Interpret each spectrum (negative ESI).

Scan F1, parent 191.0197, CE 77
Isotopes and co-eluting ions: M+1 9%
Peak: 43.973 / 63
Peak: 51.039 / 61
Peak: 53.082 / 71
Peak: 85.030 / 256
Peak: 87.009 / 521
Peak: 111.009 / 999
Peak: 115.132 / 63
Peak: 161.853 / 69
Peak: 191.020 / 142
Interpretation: C6H8O7, seen as [M-H]-; assigned to Citric acid, O=C(O)CC(O)(CC(=O)O)C(=O)O. Class: Carboxylic acids and derivatives. Observed at 10.2 min.
Candidates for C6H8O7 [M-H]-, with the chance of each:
92% Citric acid, O=C(O)CC(O)(CC(=O)O)C(=O)O
8% other
Annotated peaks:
85.030 C4H5O2-
87.009 C3H3O3-
111.009 C5H3O3- (loss of CH4O4)
191.020 C6H7O7- precursor

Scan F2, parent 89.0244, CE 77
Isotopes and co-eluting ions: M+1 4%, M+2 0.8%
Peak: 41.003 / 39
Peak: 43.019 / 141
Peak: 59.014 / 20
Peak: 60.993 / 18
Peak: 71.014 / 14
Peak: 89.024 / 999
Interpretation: The ion is C3H5O3-. Observed at 10.3 min.
Annotated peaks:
41.003 C2HO- (loss of CH4O2)
43.019 C2H3O- (loss of CH2O2)
59.014 C2H3O2- (loss of CH2O)
60.993 CHO3- (loss of C2H4)
71.014 C3H3O2- (loss of H2O)
89.024 C3H5O3- precursor

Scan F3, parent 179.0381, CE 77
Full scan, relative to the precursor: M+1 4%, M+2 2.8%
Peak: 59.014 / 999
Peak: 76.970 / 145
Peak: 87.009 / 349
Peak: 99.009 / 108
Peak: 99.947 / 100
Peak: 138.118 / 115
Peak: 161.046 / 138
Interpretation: Ion formula probably C6H11O4S-. Observed at 10.3 min.
Annotated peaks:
59.014 C2H3O2-
76.970 CHO2S-
87.009 C3H3O3- (loss of C3H8OS)
99.009 C4H3O3- (loss of C2H8OS)

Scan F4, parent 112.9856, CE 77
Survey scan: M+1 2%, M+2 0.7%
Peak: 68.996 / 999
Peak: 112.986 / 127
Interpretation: The ion is C2F3O2-. Class: Carboxylic acids and derivatives. May be an in-source fragment. Observed at 10.3 min.
Annotated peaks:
68.996 CF3- (loss of CO2)
112.986 C2F3O2- precursor

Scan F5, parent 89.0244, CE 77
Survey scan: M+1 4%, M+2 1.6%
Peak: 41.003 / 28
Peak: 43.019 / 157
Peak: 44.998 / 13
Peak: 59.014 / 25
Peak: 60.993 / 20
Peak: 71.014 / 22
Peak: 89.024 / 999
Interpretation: The ion is C3H5O3-. Observed at 10.3 min.
Annotated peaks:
41.003 C2HO- (loss of CH4O2)
43.019 C2H3O- (loss of CH2O2)
44.998 CHO2- (loss of C2H4O)
59.014 C2H3O2- (loss of CH2O)
60.993 CHO3- (loss of C2H4)
71.014 C3H3O2- (loss of H2O)
89.024 C3H5O3- precursor

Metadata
Source: Mus musculus
Mass spectrometer: Thermo orbitrap exploris 240
Preparation in this study: Cells extracted with cold methanol containing D8-Phe, chloroform/water partition, 10-kDa filtration of aqueous phase; HILIC (BEH Amide) Vanquish coupled to Orbitrap Exploris 240, negative mode.
This injection: time: 24 h; material: differentiated brown adipocytes; genotype: control (empty vector); treatment: 13C-labelled BCAA (Leu, Ile, Val) tracer; chromatography: HILIC; ACQUITY UPLC BEH Amide (100 × 2.1mm, 1.7um)
Title: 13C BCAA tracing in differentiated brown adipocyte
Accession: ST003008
